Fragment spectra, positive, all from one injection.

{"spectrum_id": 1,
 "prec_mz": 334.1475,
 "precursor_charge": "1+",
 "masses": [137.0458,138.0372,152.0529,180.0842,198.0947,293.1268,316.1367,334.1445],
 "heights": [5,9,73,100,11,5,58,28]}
Tentative composition C18H24NO3S+. It comes off at 6.2 min.
Assigned peaks: 334.1445 C18H24NO3S+ (precursor); 316.1367 C18H22NO2S+ loss of H2O; 198.0947 C10H16NOS+ loss of C8H8O2; 180.0842 C10H14NS+ loss of C8H10O3; 152.0529 C8H10NS+ loss of C10H14O3; 138.0372 C7H8NS+ loss of C11H16O3

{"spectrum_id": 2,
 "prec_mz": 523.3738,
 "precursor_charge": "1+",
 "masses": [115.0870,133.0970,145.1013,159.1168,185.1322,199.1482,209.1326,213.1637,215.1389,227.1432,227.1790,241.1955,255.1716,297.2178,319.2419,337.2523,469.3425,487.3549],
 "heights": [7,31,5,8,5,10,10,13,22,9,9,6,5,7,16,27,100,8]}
C29H51N2O6+; most likely C29H50N2O6 as [M+H]+. No structure assigned. Class: Steroids and steroid derivatives. It comes off at 6.2 min.
Assigned peaks: 487.3549 C29H47N2O4+ loss of 2 H2O; 469.3425 C29H45N2O3+ loss of 3 H2O; 297.2178 C16H29N2O3+; 255.1716 C13H23N2O3+; 241.1955 C18H25+; 227.1790 C17H23+; 227.1432 C16H19O+; 215.1389 C10H19N2O3+; 213.1637 C16H21+; 209.1326 C16H17+; 199.1482 C15H19+; 185.1322 C14H17+; 159.1168 C12H15+; 145.1013 C11H13+; 133.0970 C5H13N2O2+; 115.0870 C5H11N2O+

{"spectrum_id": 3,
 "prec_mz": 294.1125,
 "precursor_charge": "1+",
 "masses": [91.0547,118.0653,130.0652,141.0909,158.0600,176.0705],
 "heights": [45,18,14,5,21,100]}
C18H16NO3+; most likely C18H15NO3 as [M+H]+. No structure assigned. Class: Indoles and derivatives. It comes off at 6.2 min.
Assigned peaks: 176.0705 C10H10NO2+ loss of C8H6O; 158.0600 C10H8NO+ loss of C8H8O2; 130.0652 C9H8N+ loss of C9H8O3; 118.0653 C8H8N+ loss of C10H8O3; 91.0547 C7H7+
Chance of each structure for C18H15NO3 [M+H]+: 0.20 O=C(Cc1ccccc1)OCC(=O)c1c[nH]c2ccccc12 (in silico); 0.80 not listed

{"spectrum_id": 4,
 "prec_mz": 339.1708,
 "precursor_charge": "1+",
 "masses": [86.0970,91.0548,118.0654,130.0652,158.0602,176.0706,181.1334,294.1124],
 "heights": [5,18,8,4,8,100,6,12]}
The ion is C20H23N2O3+. It comes off at 6.2 min.
Assigned peaks: 294.1124 C18H16NO3+ loss of C2H7N; 181.1334 C10H17N2O+ loss of C10H6O2; 176.0706 C10H10NO2+ loss of C10H13NO; 158.0602 C10H8NO+ loss of C10H15NO2; 130.0652 C9H8N+; 118.0654 C8H8N+; 91.0548 C7H7+; 86.0970 C5H12N+

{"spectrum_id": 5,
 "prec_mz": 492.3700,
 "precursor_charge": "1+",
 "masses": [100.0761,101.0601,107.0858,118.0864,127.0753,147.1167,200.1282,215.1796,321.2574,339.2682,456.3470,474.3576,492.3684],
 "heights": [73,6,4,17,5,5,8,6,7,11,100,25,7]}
[M+H]+ of C29H49NO5. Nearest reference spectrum Val-DCA, CC(C)C(NC(=O)CCC(C)C1CCC2C3CCC4CC(O)CCC4(C)C3CC(O)C12C)C(=O)O; the fit is partial, so an isomer is as likely. Alternative with the same formula: Val-UDCA (CC(C)C(NC(=O)CCC(C)C1CCC2C3C(O)CC4CC(O)CCC4(C)C3CCC12C)C(=O)O). It comes off at 6.2 min.
Assigned peaks: 492.3684 C29H50NO5+ (precursor); 474.3576 C29H48NO4+ loss of H2O; 456.3470 C29H46NO3+ loss of 2 H2O; 215.1796 C16H23+; 200.1282 C10H18NO3+; 147.1167 C11H15+; 118.0864 C5H12NO2+; 107.0858 C8H11+

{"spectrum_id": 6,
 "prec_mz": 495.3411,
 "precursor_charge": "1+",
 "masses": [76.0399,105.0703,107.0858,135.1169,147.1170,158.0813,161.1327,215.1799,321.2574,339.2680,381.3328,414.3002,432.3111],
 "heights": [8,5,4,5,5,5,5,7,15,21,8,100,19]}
C27H47N2O6+; most likely C27H43NO6 as [M+NH4]+. No structure assigned. Class: Steroids and steroid derivatives. It comes off at 6.3 min.
Assigned peaks: 432.3111 C26H42NO4+ loss of CH5NO2; 414.3002 C26H40NO3+ loss of CH7NO3; 339.2680 C24H35O+ loss of C3H12N2O5; 321.2574 C24H33+ loss of C3H14N2O6; 215.1799 C16H23+; 161.1327 C12H17+; 158.0813 C7H12NO3+; 147.1170 C11H15+; 135.1169 C10H15+; 107.0858 C8H11+; 105.0703 C8H9+; 76.0399 C2H6NO2+
Chance of each structure for C27H43NO6 [M+NH4]+: 0.09 CC(CCC(=O)NCC(=O)O)C1CCC2C3CCC4CC(OC=O)CCC4(C)C3CC(O)C12C (in silico); 0.04 CC(CCC(=O)NCC(=O)O)C1CCC2C3CCC4CC(O)CCC4(C)C3CC(OC=O)C12C (in silico); 0.87 not listed

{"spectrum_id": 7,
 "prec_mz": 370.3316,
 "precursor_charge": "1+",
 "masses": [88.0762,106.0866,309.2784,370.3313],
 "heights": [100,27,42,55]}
[M+H]+ of FA 18:1 amide of diethanolamine, C22H43NO3. It comes off at 6.3 min.
Assigned peaks: 370.3313 C22H44NO3+ (precursor); 309.2784 C20H37O2+ loss of C2H7NO; 106.0866 C4H12NO2+; 88.0762 C4H10NO+

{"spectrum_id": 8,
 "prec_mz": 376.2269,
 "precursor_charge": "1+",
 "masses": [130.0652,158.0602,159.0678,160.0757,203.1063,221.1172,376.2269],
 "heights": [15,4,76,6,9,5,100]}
The ion is C25H30NO2+. It comes off at 6.3 min.
Assigned peaks: 376.2269 C25H30NO2+ (precursor); 203.1063 C13H15O2+ loss of C12H15N; 160.0757 C10H10NO+; 159.0678 C10H9NO+•; 158.0602 C10H8NO+; 130.0652 C9H8N+

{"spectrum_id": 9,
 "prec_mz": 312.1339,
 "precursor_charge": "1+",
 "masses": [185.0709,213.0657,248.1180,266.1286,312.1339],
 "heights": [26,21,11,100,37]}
C17H18N3O3+; most likely C17H17N3O3 as [M+H]+. No structure assigned. It comes off at 6.3 min.
Assigned peaks: 312.1339 C17H18N3O3+ (precursor); 266.1286 C16H16N3O+ loss of CH2O2; 248.1180 C16H14N3+ loss of CH2O2 + H2O; 213.0657 C12H9N2O2+ loss of C5H9NO; 185.0709 C11H9N2O+ loss of C6H9NO2
Chance of each structure for C17H17N3O3 [M+H]+: 0.31 CC(C)C(NC(=O)c1cc2c(cn1)[nH]c1ccccc12)C(=O)O; 0.09 CC(C)C(NC(=O)c1nccc2c1[nH]c1ccccc12)C(=O)O (in silico); 0.60 not listed

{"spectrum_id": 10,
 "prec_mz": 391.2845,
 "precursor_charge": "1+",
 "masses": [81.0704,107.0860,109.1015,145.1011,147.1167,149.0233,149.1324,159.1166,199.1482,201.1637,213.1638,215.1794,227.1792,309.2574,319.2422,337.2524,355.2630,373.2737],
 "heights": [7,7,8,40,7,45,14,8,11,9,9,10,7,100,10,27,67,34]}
Neutral formula C24H38O4 ([M+H]+); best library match 12-Ketolithocholic acid, SMILES CC(CCC(=O)O)C1CCC2C3CCC4CC(O)CCC4(C)C3CC(=O)C12C. Class: Lipids and lipid-like molecules > Steroids and steroid derivatives. It comes off at 6.3 min.
Assigned peaks: 373.2737 C24H37O3+ loss of H2O; 355.2630 C24H35O2+ loss of 2 H2O; 337.2524 C24H33O+ loss of 3 H2O; 319.2422 C24H31+ loss of H8O4; 309.2574 C23H33+ loss of CH6O4; 227.1792 C17H23+ loss of C7H16O4; 215.1794 C16H23+ loss of C8H16O4; 213.1638 C16H21+ loss of C8H18O4; 201.1637 C15H21+ loss of C9H18O4; 199.1482 C15H19+ loss of C9H20O4; 159.1166 C12H15+; 149.1324 C11H17+; 147.1167 C11H15+; 145.1011 C11H13+; 109.1015 C8H13+; 107.0860 C8H11+; 81.0704 C6H9+

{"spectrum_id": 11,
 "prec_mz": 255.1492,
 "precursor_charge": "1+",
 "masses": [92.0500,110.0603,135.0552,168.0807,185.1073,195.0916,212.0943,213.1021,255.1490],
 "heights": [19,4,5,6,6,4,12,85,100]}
The ion is C16H19N2O+. It comes off at 6.3 min.
Assigned peaks: 255.1490 C16H19N2O+ (precursor); 213.1021 C13H13N2O+ loss of C3H6; 212.0943 C13H12N2O+•; 195.0916 C13H11N2+ loss of C3H8O; 185.1073 C12H13N2+ loss of C4H6O; 168.0807 C12H10N+ loss of C4H9NO; 135.0552 C7H7N2O+ loss of C9H12; 110.0603 C6H8NO+ loss of C10H11N; 92.0500 C6H6N+ loss of C10H13NO

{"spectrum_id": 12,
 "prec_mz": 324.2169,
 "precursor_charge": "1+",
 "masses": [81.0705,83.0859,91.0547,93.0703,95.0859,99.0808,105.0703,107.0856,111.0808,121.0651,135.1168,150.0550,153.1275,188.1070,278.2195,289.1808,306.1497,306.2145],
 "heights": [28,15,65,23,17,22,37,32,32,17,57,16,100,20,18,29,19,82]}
C18H30NO4+; most likely C18H26O4 as [M+NH4]+. No structure assigned. It comes off at 6.3 min.
Assigned peaks: 289.1808 C18H25O3+ loss of H2O + NH3; 153.1275 C10H17O+ loss of C8H13NO3; 150.0550 C8H8NO2+ loss of C10H22O2; 135.1168 C10H15+ loss of C8H15NO4; 121.0651 C8H9O+; 111.0808 C7H11O+; 107.0856 C8H11+; 105.0703 C8H9+; 99.0808 C6H11O+; 95.0859 C7H11+; 93.0703 C7H9+; 91.0547 C7H7+; 83.0859 C6H11+; 81.0705 C6H9+

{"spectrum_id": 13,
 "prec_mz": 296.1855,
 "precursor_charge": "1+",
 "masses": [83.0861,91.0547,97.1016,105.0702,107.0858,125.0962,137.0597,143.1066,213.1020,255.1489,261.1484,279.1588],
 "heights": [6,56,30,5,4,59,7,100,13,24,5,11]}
The ion is C16H26NO4+. It comes off at 6.3 min.
Assigned peaks: 279.1588 C16H23O4+ loss of NH3; 261.1484 C16H21O3+ loss of H2O + NH3; 143.1066 C8H15O2+ loss of C8H11NO2; 137.0597 C8H9O2+ loss of C8H17NO2; 125.0962 C8H13O+ loss of C8H13NO3; 107.0858 C8H11+ loss of C8H15NO4; 105.0702 C8H9+ loss of C8H17NO4; 97.1016 C7H13+ loss of C9H13NO4; 91.0547 C7H7+; 83.0861 C6H11+

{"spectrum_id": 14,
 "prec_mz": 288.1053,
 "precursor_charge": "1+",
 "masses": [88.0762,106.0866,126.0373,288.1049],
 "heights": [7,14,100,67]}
Tentative composition C16H18NO2S+. It comes off at 6.3 min.
Assigned peaks: 288.1049 C16H18NO2S+ (precursor); 126.0373 C6H8NS+ loss of C10H10O2; 106.0866 C4H12NO2+ loss of C12H6S; 88.0762 C4H10NO+

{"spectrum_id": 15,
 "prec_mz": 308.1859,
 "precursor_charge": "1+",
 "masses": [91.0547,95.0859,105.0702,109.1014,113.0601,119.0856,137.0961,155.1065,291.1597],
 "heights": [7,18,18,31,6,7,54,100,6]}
The ion is C17H26NO4+. It comes off at 6.3 min.
Assigned peaks: 291.1597 C17H23O4+ loss of NH3; 155.1065 C9H15O2+ loss of C8H11NO2; 137.0961 C9H13O+ loss of C8H13NO3; 119.0856 C9H11+ loss of C8H15NO4; 113.0601 C6H9O2+ loss of C11H17NO2; 109.1014 C8H13+ loss of C9H13NO4; 105.0702 C8H9+; 95.0859 C7H11+; 91.0547 C7H7+

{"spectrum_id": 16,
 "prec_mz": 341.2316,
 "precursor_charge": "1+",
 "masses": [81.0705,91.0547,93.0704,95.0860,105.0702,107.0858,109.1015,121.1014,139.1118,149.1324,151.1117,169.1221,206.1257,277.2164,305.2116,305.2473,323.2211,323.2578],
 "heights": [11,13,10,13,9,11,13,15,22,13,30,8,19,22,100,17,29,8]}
The ion is C19H33O5+. It comes off at 6.4 min.
Assigned peaks: 323.2211 C19H31O4+ loss of H2O; 305.2116 C19H29O3+ loss of 2 H2O; 277.2164 C18H29O2+ loss of CH2O2 + H2O; 169.1221 C10H17O2+ loss of C9H16O3; 151.1117 C10H15O+ loss of C9H18O4; 149.1324 C11H17+ loss of C8H16O5; 139.1118 C9H15O+; 121.1014 C9H13+; 109.1015 C8H13+; 107.0858 C8H11+; 105.0702 C8H9+; 95.0860 C7H11+; 93.0704 C7H9+; 91.0547 C7H7+; 81.0705 C6H9+

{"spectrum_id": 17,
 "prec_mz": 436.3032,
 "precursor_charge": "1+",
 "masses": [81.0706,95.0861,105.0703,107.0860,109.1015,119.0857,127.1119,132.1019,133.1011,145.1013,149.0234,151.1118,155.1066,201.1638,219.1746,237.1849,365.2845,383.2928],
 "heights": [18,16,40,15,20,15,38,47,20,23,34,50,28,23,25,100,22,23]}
The ion is C25H42NO5+. It comes off at 6.4 min.
Assigned peaks: 237.1849 C15H25O2+ loss of C10H17NO3; 219.1746 C15H23O+; 201.1638 C15H21+; 155.1066 C9H15O2+; 151.1118 C10H15O+; 149.0234 C8H5O3+; 145.1013 C11H13+; 133.1011 C10H13+; 132.1019 C6H14NO2+; 127.1119 C8H15O+; 119.0857 C9H11+; 109.1015 C8H13+; 107.0860 C8H11+; 105.0703 C8H9+; 95.0861 C7H11+; 81.0706 C6H9+

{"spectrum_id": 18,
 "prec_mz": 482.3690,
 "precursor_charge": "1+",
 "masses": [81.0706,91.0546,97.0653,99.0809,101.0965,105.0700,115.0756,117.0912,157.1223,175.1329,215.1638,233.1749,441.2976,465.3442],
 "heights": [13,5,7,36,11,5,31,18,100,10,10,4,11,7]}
C24H52NO8+; most likely C24H48O8 as [M+NH4]+. No structure assigned. It comes off at 6.4 min.
Assigned peaks: 465.3442 C24H49O8+ loss of NH3; 233.1749 C12H25O4+; 215.1638 C12H23O3+; 175.1329 C9H19O3+; 157.1223 C9H17O2+; 117.0912 C6H13O2+; 115.0756 C6H11O2+; 105.0700 C8H9+; 101.0965 C6H13O+; 99.0809 C6H11O+; 97.0653 C6H9O+; 91.0546 C7H7+; 81.0706 C6H9+

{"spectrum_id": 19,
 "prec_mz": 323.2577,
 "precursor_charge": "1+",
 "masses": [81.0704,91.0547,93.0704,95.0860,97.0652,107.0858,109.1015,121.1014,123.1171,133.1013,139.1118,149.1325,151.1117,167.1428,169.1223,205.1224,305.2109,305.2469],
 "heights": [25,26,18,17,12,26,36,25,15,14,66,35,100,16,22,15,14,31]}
The ion is C20H35O3+. It comes off at 6.4 min.
Assigned peaks: 305.2469 C20H33O2+ loss of H2O; 169.1223 C10H17O2+ loss of C10H18O; 167.1428 C11H19O+ loss of C9H16O2; 151.1117 C10H15O+ loss of C10H20O2; 149.1325 C11H17+ loss of C9H18O3; 139.1118 C9H15O+ loss of C11H20O2; 133.1013 C10H13+ loss of C10H22O3; 123.1171 C9H15+; 121.1014 C9H13+; 109.1015 C8H13+; 107.0858 C8H11+; 97.0652 C6H9O+; 95.0860 C7H11+; 93.0704 C7H9+; 91.0547 C7H7+; 81.0704 C6H9+

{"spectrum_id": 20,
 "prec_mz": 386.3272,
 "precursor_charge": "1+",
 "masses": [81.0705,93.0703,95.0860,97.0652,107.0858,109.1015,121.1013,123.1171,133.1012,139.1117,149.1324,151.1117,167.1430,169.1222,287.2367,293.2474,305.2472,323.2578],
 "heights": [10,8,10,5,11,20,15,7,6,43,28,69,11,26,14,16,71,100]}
Tentative composition C22H44NO4+. It comes off at 6.4 min.
Assigned peaks: 323.2578 C20H35O3+ loss of C2H9NO; 305.2472 C20H33O2+ loss of C2H11NO2; 293.2474 C19H33O2+ loss of C3H11NO2; 287.2367 C20H31O+ loss of C2H13NO3; 169.1222 C10H17O2+; 167.1430 C11H19O+; 151.1117 C10H15O+; 149.1324 C11H17+; 139.1117 C9H15O+; 133.1012 C10H13+; 123.1171 C9H15+; 121.1013 C9H13+; 109.1015 C8H13+; 107.0858 C8H11+; 97.0652 C6H9O+; 95.0860 C7H11+; 93.0703 C7H9+; 81.0705 C6H9+

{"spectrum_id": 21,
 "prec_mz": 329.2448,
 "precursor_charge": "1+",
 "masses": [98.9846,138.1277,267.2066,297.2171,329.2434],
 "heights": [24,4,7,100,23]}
The ion is C17H33N2O4+. It comes off at 6.4 min.
Assigned peaks: 329.2434 C17H33N2O4+ (precursor); 297.2171 C16H29N2O3+ loss of CH4O; 267.2066 C15H27N2O2+ loss of C2H6O2; 138.1277 C9H16N+ loss of C8H17NO4

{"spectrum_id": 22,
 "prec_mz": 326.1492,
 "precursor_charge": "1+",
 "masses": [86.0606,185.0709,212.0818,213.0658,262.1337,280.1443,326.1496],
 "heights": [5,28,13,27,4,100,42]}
C18H20N3O3+; most likely C18H19N3O3 as [M+H]+. No structure assigned. It comes off at 6.4 min.
Assigned peaks: 326.1496 C18H20N3O3+ (precursor); 280.1443 C17H18N3O+ loss of CH2O2; 262.1337 C17H16N3+ loss of CH2O2 + H2O; 213.0658 C12H9N2O2+ loss of C6H11NO; 212.0818 C12H10N3O+ loss of C6H10O2; 185.0709 C11H9N2O+ loss of C7H11NO2; 86.0606 C4H8NO+
Chance of each structure for C18H19N3O3 [M+H]+: 0.05 CCC(C)C(NC(=O)c1cc2c(cn1)[nH]c1ccccc12)C(=O)O; 0.04 CC(C)CC(NC(=O)c1nccc2c1[nH]c1ccccc12)C(=O)O (in silico); 0.03 CC(C)CC(NC(=O)c1cc2c(cn1)[nH]c1ccccc12)C(=O)O; 0.88 not listed

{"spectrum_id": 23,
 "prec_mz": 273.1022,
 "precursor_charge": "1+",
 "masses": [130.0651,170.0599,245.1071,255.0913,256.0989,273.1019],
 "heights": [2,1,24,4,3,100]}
C18H13N2O+; most likely C18H12N2O as [M+H]+. No structure assigned. It comes off at 6.5 min.
Assigned peaks: 273.1019 C18H13N2O+ (precursor); 256.0989 C18H12N2+•; 255.0913 C18H11N2+ loss of H2O; 245.1071 C17H13N2+ loss of CO; 170.0599 C11H8NO+ loss of C7H5N; 130.0651 C9H8N+ loss of C9H5NO
Chance of each structure for C18H12N2O [M+H]+: 0.17 5,7-dihydroindolo[2,3-b]carbazol-6-ol, Oc1c2[nH]c3ccccc3c2cc2c1[nH]c1ccccc12; 0.13 O=C1C2=C3Nc4ccccc4C3C=CN2c2ccccc21; 0.03 Oc1c2[nH]c3ccccc3c2cc2[nH]c3ccccc3c12 (in silico); 0.67 not listed

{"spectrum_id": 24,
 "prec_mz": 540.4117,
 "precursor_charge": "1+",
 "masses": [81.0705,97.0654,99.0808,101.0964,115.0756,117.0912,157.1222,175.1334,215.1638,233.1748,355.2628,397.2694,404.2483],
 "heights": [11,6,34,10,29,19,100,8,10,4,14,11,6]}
C27H58NO9+; most likely C27H54O9 as [M+NH4]+. No structure assigned. Class: Organooxygen compounds. It comes off at 6.5 min.
Assigned peaks: 233.1748 C12H25O4+; 215.1638 C12H23O3+; 175.1334 C9H19O3+; 157.1222 C9H17O2+; 117.0912 C6H13O2+; 115.0756 C6H11O2+; 101.0964 C6H13O+; 99.0808 C6H11O+; 97.0654 C6H9O+; 81.0705 C6H9+
Chance of each structure for C27H54O9 [M+NH4]+: 0.20 C=CCOCC(C)OCC(C)OCC(C)OCC(C)OCC(C)OCC(C)OCC(C)OCC(C)O (in silico); 0.80 not listed

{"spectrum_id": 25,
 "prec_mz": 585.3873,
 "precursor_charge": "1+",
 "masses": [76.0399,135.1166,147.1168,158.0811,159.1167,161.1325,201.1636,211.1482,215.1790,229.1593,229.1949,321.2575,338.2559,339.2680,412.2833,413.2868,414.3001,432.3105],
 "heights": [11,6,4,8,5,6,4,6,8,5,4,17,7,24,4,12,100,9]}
C34H53N2O6+; most likely C34H49NO6 as [M+NH4]+. No structure assigned. Class: Steroids and steroid derivatives. It comes off at 6.5 min.
Assigned peaks: 432.3105 C26H42NO4+ loss of C8H11NO2; 414.3001 C26H40NO3+ loss of C8H13NO3; 412.2833 C26H38NO3+ loss of C8H15NO3; 339.2680 C24H35O+; 321.2575 C24H33+; 229.1949 C17H25+; 229.1593 C16H21O+; 215.1790 C16H23+; 211.1482 C16H19+; 201.1636 C15H21+; 161.1325 C12H17+; 159.1167 C12H15+; 158.0811 C7H12NO3+; 147.1168 C11H15+; 135.1166 C10H15+; 76.0399 C2H6NO2+

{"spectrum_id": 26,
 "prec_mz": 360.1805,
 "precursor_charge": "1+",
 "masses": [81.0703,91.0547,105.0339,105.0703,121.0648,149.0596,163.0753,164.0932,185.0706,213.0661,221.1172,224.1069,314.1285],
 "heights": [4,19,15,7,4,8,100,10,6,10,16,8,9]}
The ion is C20H26NO5+. It comes off at 6.5 min.
Assigned peaks: 224.1069 C15H14NO+ loss of C5H12O4; 221.1172 C13H17O3+ loss of C7H9NO2; 163.0753 C10H11O2+ loss of C10H15NO3; 149.0596 C9H9O2+; 121.0648 C8H9O+; 105.0703 C8H9+; 105.0339 C7H5O+; 91.0547 C7H7+; 81.0703 C6H9+

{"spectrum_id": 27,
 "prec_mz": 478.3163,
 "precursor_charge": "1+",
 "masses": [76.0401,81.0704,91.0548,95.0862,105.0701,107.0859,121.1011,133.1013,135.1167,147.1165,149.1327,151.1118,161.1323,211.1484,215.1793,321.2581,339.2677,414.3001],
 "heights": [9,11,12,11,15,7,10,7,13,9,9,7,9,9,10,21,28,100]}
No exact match. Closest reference: glycodeoxycholic acid, CC(CCC(=O)NCC(=O)O)C1CCC2C3CCC4CC(O)CCC4(C)C3CC(O)C12C ([M+H]+ 450.3214), shifted by +27.9949 (+CO). That gives C27H43NO6 ([M+H]+). The link is tentative. It comes off at 6.5 min.
Assigned peaks: 414.3001 C26H40NO3+ loss of CH2O2 + H2O; 339.2677 C24H35O+ loss of C3H9NO5; 321.2581 C24H33+ loss of C3H11NO6; 215.1793 C16H23+; 211.1484 C16H19+; 161.1323 C12H17+; 149.1327 C11H17+; 147.1165 C11H15+; 135.1167 C10H15+; 133.1013 C10H13+; 121.1011 C9H13+; 107.0859 C8H11+; 105.0701 C8H9+; 95.0862 C7H11+; 91.0548 C7H7+; 81.0704 C6H9+; 76.0401 C2H6NO2+

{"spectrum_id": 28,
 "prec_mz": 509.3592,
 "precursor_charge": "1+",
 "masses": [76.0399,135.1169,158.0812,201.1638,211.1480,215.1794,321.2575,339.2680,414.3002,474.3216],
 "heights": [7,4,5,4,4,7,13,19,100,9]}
C28H49N2O6+; most likely C28H45NO6 as [M+NH4]+. No structure assigned. Class: Steroids and steroid derivatives. It comes off at 6.5 min.
Assigned peaks: 474.3216 C28H44NO5+ loss of H2O + NH3; 414.3002 C26H40NO3+ loss of C2H9NO3; 215.1794 C16H23+; 211.1480 C16H19+; 201.1638 C15H21+; 158.0812 C7H12NO3+; 135.1169 C10H15+; 76.0399 C2H6NO2+
Chance of each structure for C28H45NO6 [M+NH4]+: 0.14 CC(=O)OC1CCC2(C)C(CCC3C2CC(O)C2(C)C(C(C)CCC(=O)NCC(=O)O)CCC32)C1 (in silico); 0.04 CC(=O)OC1CCC2(C)C(C1)CC(O)C1C2CCC2(C)C(C(C)CCC(=O)NCC(=O)O)CCC12 (in silico); 0.82 not listed

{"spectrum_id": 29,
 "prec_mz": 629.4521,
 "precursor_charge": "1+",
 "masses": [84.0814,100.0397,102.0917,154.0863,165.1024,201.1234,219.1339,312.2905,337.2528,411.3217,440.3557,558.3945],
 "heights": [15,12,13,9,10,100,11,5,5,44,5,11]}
C32H61N4O8+; most likely C32H60N4O8 as [M+H]+. No structure assigned. Class: Fatty Acyls. It comes off at 6.6 min.
Assigned peaks: 411.3217 C23H43N2O4+; 337.2528 C24H33O+; 312.2905 C19H38NO2+; 219.1339 C9H19N2O4+; 201.1234 C9H17N2O3+; 165.1024 C9H13N2O+; 154.0863 C8H12NO2+; 102.0917 C5H12NO+; 100.0397 C4H6NO2+; 84.0814 C5H10N+
Chance of each structure for C32H60N4O8 [M+H]+: 0.14 CC(C)CCCCCCCCCCC(=O)N(O)CCCCCNC(=O)CCC(=O)N(O)CCCCCNC(=O)CCC(=O)O; 0.05 CCCCCCCCCCCCCC(=O)N(O)CCCCCNC(=O)CCC(=O)N(O)CCCCCNC(=O)CCC(=O)O (in silico); 0.81 not listed

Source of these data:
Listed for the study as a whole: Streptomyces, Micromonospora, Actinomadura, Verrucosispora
Instrument: Q Exactive
Extract: ethyl acetate
Strain: PTE-030
Material: bacterial culture crude extract
Medium: medium A1
Method: Q Exactive, C18, positive mode
Time: 7 days
Project: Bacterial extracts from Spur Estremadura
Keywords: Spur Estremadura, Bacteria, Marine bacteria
